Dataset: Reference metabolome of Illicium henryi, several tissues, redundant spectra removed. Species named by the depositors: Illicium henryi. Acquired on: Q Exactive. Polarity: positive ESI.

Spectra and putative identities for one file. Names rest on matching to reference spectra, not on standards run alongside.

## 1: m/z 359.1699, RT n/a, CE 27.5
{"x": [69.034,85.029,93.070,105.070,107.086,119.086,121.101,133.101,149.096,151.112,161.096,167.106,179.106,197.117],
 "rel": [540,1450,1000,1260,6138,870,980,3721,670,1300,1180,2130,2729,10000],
 "ann": ["C4H5O+","C4H5O2+","C7H9+","C8H9+","C8H11+","C9H11+","C9H13+","C10H13+","C10H13O+","C10H15O+","C11H13O+","C10H15O2+","C11H15O2+","C11H17O3+"]}
Annotation: Likely formula C17H26O8 ([M+H]+, ion C17H27O8+). (p = 0.97)

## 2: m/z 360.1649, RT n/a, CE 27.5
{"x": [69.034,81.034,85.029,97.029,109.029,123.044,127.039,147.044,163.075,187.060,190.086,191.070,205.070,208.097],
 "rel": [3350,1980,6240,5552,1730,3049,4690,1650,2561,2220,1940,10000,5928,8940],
 "ann": ["C4H5O+","C5H5O+","C4H5O2+","C5H5O2+","C6H5O2+","C7H7O2+","C6H7O3+","C9H7O2+","C10H11O2+","C8H11O5+","C11H12NO2+","C11H11O3+","C8H13O6+","C11H14NO3+"]}
Annotation: Ion formula C16H26NO8+; adduct and structure open. (p = 0.98)

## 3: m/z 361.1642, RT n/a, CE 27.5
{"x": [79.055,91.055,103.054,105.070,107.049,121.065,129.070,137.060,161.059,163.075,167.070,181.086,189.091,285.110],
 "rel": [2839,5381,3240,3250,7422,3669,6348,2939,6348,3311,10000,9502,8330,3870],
 "ann": ["C6H7+","C7H7+","C8H7+","C8H9+","C7H7O+","C8H9O+","C10H9+","C8H9O2+","C10H9O2+","C10H11O2+","C9H11O3+","C10H13O3+","C12H13O2+",""]}
Annotation: Ion formula C20H25O6+; adduct and structure open. (p = 1.00)

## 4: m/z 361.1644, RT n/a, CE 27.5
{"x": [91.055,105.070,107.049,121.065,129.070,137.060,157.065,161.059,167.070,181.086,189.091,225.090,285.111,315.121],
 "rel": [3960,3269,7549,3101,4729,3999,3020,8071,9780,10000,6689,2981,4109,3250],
 "ann": ["C7H7+","C8H9+","C7H7O+","C8H9O+","C10H9+","C8H9O2+","C11H9O+","C10H9O2+","C9H11O3+","C10H13O3+","C12H13O2+","","",""]}
Annotation: Ion formula C20H25O6+; adduct and structure open. (p = 1.00)

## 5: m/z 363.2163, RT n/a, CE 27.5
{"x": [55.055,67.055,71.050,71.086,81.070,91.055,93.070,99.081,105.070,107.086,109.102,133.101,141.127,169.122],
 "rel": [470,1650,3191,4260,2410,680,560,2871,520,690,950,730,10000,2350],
 "ann": ["C4H7+","C5H7+","C4H7O+","C5H11+","C6H9+","C7H7+","C7H9+","C6H11O+","C8H9+","C8H11+","C8H13+","C10H13+","C9H17O+","C10H17O2+"]}
Annotation: Likely formula C21H30O5 ([M+H]+, ion C21H31O5+). Likely class: Phenol esters. (p = 0.94).
Possible structures for C21H30O5 [M+H]+ (probability): C=CCc1cc(OC)c(OC(=O)CCCC(=O)CCCCC)c(OC)c1 (in silico) 0.13; something else 0.87

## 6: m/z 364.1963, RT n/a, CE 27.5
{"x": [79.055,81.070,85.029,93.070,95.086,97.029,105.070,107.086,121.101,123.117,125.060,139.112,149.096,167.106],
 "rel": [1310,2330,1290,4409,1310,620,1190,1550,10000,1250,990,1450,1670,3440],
 "ann": ["C6H7+","C6H9+","C4H5O2+","C7H9+","C7H11+","C5H5O2+","C8H9+","C8H11+","C9H13+","C9H15+","C7H9O2+","C9H15O+","C10H13O+","C10H15O2+"]}
Annotation: [(2S,3R,4S,5S,6R)-3,4,5-trihydroxy-6-(hydroxymethyl)oxan-2-yl] (2E,6E)-8-hydroxy-2,6-dimethylocta-2,6-dienoate, C16H26O8, [M+NH4]+, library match (level 2). SMILES C(CCC(C)=CCO)=C(C)C(=O)OC1OC(CO)C(O)C(O)C1O No standard was run, so an isomer is possible.

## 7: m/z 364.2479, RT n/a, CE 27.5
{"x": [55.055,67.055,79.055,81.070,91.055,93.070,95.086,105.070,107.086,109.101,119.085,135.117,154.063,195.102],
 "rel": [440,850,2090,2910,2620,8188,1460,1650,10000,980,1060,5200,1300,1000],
 "ann": ["C4H7+","C5H7+","C6H7+","C6H9+","C7H7+","C7H9+","C7H11+","C8H9+","C8H11+","C8H13+","C9H11+","C10H15+","C8H10O3+•","C11H15O3+"]}
Annotation: Ion formula C21H34NO4+; adduct and structure open. (p = 1.00)

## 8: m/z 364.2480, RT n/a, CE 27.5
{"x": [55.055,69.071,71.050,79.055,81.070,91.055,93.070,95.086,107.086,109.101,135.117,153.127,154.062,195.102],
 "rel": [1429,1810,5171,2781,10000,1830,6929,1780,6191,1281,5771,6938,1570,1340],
 "ann": ["C4H7+","C5H9+","C4H7O+","C6H7+","C6H9+","C7H7+","C7H9+","C7H11+","C8H11+","C8H13+","C10H15+","C10H17O+","C8H10O3+•","C11H15O3+"]}
Annotation: Ion formula C21H34NO4+; adduct and structure open. Likely class: Benzene and substituted derivatives. (p = 1.00)

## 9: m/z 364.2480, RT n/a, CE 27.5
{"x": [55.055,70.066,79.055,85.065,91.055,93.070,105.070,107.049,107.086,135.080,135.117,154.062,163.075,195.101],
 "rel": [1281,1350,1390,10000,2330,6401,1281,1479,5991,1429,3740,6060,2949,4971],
 "ann": ["C4H7+","","C6H7+","C5H9O+","C7H7+","C7H9+","C8H9+","C7H7O+","C8H11+","C9H11O+","C10H15+","C8H10O3+•","C10H11O2+","C11H15O3+"]}
Annotation: Ion formula C21H34NO4+; adduct and structure open. Likely class: Benzene and substituted derivatives. (p = 1.00)

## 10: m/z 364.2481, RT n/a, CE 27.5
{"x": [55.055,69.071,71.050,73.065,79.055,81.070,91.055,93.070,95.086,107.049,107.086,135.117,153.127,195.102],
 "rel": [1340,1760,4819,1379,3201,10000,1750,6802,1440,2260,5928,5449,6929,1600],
 "ann": ["C4H7+","C5H9+","C4H7O+","C4H9O+","C6H7+","C6H9+","C7H7+","C7H9+","C7H11+","C7H7O+","C8H11+","C10H15+","C10H17O+","C11H15O3+"]}
Annotation: Ion formula C21H34NO4+; adduct and structure open. Likely class: Benzene and substituted derivatives. (p = 1.00)

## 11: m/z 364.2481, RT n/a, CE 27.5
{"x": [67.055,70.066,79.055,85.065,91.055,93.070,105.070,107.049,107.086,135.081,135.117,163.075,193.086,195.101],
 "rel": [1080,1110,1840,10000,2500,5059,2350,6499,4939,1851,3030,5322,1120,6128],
 "ann": ["C5H7+","","C6H7+","C5H9O+","C7H7+","C7H9+","C8H9+","C7H7O+","C8H11+","C9H11O+","C10H15+","C10H11O2+","C11H13O3+","C11H15O3+"]}
Annotation: Ion formula C21H34NO4+; adduct and structure open. Likely class: Benzene and substituted derivatives. (p = 1.00)

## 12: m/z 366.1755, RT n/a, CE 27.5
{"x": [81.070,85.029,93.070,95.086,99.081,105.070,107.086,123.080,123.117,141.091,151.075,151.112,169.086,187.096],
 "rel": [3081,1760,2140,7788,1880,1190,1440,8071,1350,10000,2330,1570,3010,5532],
 "ann": ["C6H9+","C4H5O2+","C7H9+","C7H11+","C6H11O+","C8H9+","C8H11+","C8H11O+","C9H15+","C8H13O2+","C9H11O2+","C10H15O+","C9H13O3+","C9H15O4+"]}
Annotation: Likely formula C15H24O9 ([M+NH4]+, ion C15H28NO9+). (p = 0.99)

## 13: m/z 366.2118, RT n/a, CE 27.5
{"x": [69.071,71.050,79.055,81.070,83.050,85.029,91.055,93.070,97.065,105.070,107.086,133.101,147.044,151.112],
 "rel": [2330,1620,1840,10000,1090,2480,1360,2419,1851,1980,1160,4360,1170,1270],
 "ann": ["C5H9+","C4H7O+","C6H7+","C6H9+","C5H7O+","C4H5O2+","C7H7+","C7H9+","C6H9O+","C8H9+","C8H11+","C10H13+","C9H7O2+","C10H15O+"]}
Annotation: Likely formula C16H28O8 ([M+NH4]+, ion C16H32NO8+). (p = 0.97)

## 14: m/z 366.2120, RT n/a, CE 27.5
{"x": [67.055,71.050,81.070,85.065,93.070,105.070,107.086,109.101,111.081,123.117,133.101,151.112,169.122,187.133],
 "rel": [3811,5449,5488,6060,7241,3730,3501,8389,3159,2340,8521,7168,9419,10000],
 "ann": ["C5H7+","C4H7O+","C6H9+","C5H9O+","C7H9+","C8H9+","C8H11+","C8H13+","C7H11O+","C9H15+","C10H13+","C10H15O+","C10H17O2+","C10H19O3+"]}
Annotation: Likely formula C16H28O8 ([M+NH4]+, ion C16H32NO8+). (p = 0.98)

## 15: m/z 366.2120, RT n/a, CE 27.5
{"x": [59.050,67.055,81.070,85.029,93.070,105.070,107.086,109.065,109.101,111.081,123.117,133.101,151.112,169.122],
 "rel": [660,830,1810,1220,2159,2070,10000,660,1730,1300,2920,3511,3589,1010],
 "ann": ["C3H7O+","C5H7+","C6H9+","C4H5O2+","C7H9+","C8H9+","C8H11+","C7H9O+","C8H13+","C7H11O+","C9H15+","C10H13+","C10H15O+","C10H17O2+"]}
Annotation: Likely formula C16H28O8 ([M+NH4]+, ion C16H32NO8+). (p = 0.96)

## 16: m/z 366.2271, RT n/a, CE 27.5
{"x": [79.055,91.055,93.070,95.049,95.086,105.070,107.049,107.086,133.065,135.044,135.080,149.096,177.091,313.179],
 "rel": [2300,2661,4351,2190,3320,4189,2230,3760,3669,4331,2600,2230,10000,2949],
 "ann": ["C6H7+","C7H7+","C7H9+","C6H7O+","C7H11+","C8H9+","C7H7O+","C8H11+","C9H9O+","C8H7O2+","C9H11O+","C10H13O+","C11H13O2+",""]}
Annotation: Likely formula C20H28O5 ([M+NH4]+, ion C20H32NO5+). (p = 1.00)

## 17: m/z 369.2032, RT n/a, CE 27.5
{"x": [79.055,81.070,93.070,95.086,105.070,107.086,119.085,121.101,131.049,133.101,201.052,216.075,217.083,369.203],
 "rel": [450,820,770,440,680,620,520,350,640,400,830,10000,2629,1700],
 "ann": ["C6H7+","C6H9+","C7H9+","C7H11+","C8H9+","C8H11+","C9H11+","","C9H7O+","C10H13+","C10H10NaO3+","C11H13NaO3+•","C11H14NaO3+","C21H30NaO4+ (precursor)"]}
Annotation: Likely formula C21H30O4 ([M+Na]+, ion C21H30NaO4+). (p = 1.00)

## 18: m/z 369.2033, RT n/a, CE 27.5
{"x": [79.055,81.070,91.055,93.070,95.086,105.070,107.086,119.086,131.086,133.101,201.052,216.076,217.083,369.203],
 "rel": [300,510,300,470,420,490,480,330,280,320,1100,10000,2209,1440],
 "ann": ["","C6H9+","","C7H9+","C7H11+","C8H9+","C8H11+","","","","C10H10NaO3+","C11H13NaO3+•","C11H14NaO3+","C21H30NaO4+ (precursor)"]}
Annotation: Likely formula C21H30O4 ([M+Na]+, ion C21H30NaO4+). (p = 1.00)

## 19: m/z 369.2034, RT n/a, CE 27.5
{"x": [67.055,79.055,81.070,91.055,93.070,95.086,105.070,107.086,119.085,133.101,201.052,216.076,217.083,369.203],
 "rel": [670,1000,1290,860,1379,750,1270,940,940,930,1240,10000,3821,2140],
 "ann": ["C5H7+","C6H7+","C6H9+","C7H7+","C7H9+","C7H11+","C8H9+","C8H11+","C9H11+","C10H13+","C10H10NaO3+","C11H13NaO3+•","C11H14NaO3+","C21H30NaO4+ (precursor)"]}
Annotation: Likely formula C21H30O4 ([M+Na]+, ion C21H30NaO4+). (p = 0.99)

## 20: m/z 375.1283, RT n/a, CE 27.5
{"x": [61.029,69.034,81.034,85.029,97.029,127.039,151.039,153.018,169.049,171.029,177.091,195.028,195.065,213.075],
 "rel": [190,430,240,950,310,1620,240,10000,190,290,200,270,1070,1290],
 "ann": ["","C4H5O+","","C4H5O2+","","C6H7O3+","","C7H5O4+","","","","","C10H11O4+","C10H13O5+"]}
Annotation: Likely formula C16H22O10 ([M+H]+, ion C16H23O10+). (p = 1.00).
Possible structures for C16H22O10 [M+H]+ (probability): CC(O)CC(=O)c1c(O)cc(OC2OC(CO)C(O)C(O)C2O)cc1O (in silico) 0.08; CC(C)OC1OC(COC(=O)c2cc(O)c(O)c(O)c2)C(O)C(O)C1O 0.07; CC(O)CC(=O)c1c(O)cc(O)cc1OC1OC(CO)C(O)C(O)C1O (in silico) 0.05; CC(CC(=O)c1c(O)cc(O)cc1O)OC1OC(CO)C(O)C(O)C1O (in silico) 0.03; something else 0.77

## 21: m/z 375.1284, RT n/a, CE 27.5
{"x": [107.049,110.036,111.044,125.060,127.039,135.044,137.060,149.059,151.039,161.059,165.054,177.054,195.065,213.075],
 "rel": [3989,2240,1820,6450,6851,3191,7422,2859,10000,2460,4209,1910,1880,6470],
 "ann": ["C7H7O+","C6H6O2+•","C6H7O2+","C7H9O2+","C6H7O3+","C8H7O2+","C8H9O2+","C9H9O2+","C8H7O3+","C10H9O2+","C9H9O3+","C10H9O3+","C10H11O4+","C10H13O5+"]}
Annotation: Likely formula C16H22O10 ([M+H]+, ion C16H23O10+). (p = 0.98)

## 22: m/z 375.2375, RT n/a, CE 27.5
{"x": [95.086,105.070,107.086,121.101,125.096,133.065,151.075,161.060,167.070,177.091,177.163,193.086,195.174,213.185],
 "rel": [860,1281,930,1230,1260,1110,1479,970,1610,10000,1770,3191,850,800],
 "ann": ["C7H11+","C8H9+","C8H11+","C9H13+","C8H13O+","C9H9O+","C9H11O2+","C10H9O2+","C9H11O3+","C11H13O2+","C13H21+","C11H13O3+","C13H23O+","C13H25O2+"]}
Annotation: Likely formula C19H34O7 ([M+H]+, ion C19H35O7+). (p = 0.94)

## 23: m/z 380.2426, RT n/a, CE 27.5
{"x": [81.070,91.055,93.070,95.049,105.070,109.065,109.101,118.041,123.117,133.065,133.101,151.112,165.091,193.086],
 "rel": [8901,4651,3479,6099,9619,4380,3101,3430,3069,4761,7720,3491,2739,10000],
 "ann": ["C6H9+","C7H7+","C7H9+","C6H7O+","C8H9+","C7H9O+","C8H13+","C8H6O+•","C9H15+","C9H9O+","C10H13+","C10H15O+","C10H13O2+","C11H13O3+"]}
Annotation: Likely formula C21H30O5 ([M+NH4]+, ion C21H34NO5+). (p = 0.96)

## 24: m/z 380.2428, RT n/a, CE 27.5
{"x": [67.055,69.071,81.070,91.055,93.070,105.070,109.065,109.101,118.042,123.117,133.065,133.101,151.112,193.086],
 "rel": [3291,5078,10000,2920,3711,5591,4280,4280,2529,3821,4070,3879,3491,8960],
 "ann": ["C5H7+","C5H9+","C6H9+","C7H7+","C7H9+","C8H9+","C7H9O+","C8H13+","C8H6O+•","C9H15+","C9H9O+","C10H13+","C10H15O+","C11H13O3+"]}
Annotation: Likely formula C21H30O5 ([M+NH4]+, ion C21H34NO5+). Likely class: Benzene and substituted derivatives. (p = 0.97)

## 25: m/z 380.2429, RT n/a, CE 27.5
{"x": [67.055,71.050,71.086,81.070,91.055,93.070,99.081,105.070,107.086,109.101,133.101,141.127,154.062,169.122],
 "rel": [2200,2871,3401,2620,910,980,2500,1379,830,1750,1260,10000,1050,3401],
 "ann": ["C5H7+","C4H7O+","C5H11+","C6H9+","C7H7+","C7H9+","C6H11O+","C8H9+","C8H11+","C8H13+","C10H13+","C9H17O+","C8H10O3+•","C10H17O2+"]}
Annotation: Likely formula C21H30O5 ([M+NH4]+, ion C21H34NO5+). Likely class: Phenol esters. (p = 0.99).
Possible structures for C21H30O5 [M+NH4]+ (probability): C=CCc1cc(OC)c(OC(=O)CCCC(=O)CCCCC)c(OC)c1 (in silico) 0.21; something else 0.79

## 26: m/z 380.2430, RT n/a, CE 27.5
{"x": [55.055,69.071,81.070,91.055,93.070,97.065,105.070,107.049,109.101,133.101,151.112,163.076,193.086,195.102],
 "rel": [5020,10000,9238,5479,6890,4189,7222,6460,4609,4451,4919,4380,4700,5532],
 "ann": ["C4H7+","C5H9+","C6H9+","C7H7+","C7H9+","C6H9O+","C8H9+","C7H7O+","C8H13+","C10H13+","C10H15O+","C10H11O2+","C11H13O3+","C11H15O3+"]}
Annotation: Likely formula C21H30O5 ([M+NH4]+, ion C21H34NO5+). Likely class: Benzene and substituted derivatives. (p = 0.97)

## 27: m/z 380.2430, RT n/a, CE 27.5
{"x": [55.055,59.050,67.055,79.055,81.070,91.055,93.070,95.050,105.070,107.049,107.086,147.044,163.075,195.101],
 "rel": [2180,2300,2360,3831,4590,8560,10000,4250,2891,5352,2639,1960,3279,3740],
 "ann": ["C4H7+","C3H7O+","C5H7+","C6H7+","C6H9+","C7H7+","C7H9+","C6H7O+","C8H9+","C7H7O+","C8H11+","C9H7O2+","C10H11O2+","C11H15O3+"]}
Annotation: Likely formula C21H30O5 ([M+NH4]+, ion C21H34NO5+). (p = 0.97)

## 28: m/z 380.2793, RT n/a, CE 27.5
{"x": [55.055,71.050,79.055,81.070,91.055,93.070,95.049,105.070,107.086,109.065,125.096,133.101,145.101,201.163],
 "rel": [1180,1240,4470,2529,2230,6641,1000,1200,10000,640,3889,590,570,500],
 "ann": ["C4H7+","C4H7O+","C6H7+","C6H9+","C7H7+","C7H9+","C6H7O+","C8H9+","C8H11+","C7H9O+","C8H13O+","C10H13+","C11H13+","C15H21+"]}
Annotation: Likely formula C22H34O4 ([M+NH4]+, ion C22H38NO4+). (p = 0.85)

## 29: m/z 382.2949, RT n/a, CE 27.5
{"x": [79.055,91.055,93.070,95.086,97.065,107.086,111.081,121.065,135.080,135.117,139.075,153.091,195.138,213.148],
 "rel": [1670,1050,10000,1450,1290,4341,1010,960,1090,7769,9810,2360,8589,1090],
 "ann": ["C6H7+","C7H7+","C7H9+","C7H11+","C6H9O+","C8H11+","C7H11O+","C8H9O+","C9H11O+","C10H15+","C8H11O2+","C9H13O2+","C12H19O2+","C12H21O3+"]}
Annotation: Likely formula C22H36O4 ([M+NH4]+, ion C22H40NO4+). (p = 0.97)

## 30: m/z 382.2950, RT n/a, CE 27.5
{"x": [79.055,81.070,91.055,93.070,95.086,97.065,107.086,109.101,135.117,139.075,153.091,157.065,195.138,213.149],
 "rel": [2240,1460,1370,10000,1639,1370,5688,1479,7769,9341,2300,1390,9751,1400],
 "ann": ["C6H7+","C6H9+","C7H7+","C7H9+","C7H11+","C6H9O+","C8H11+","C8H13+","C10H15+","C8H11O2+","C9H13O2+","C11H9O+","C12H19O2+","C12H21O3+"]}
Annotation: Likely formula C22H36O4 ([M+NH4]+, ion C22H40NO4+). (p = 0.97)
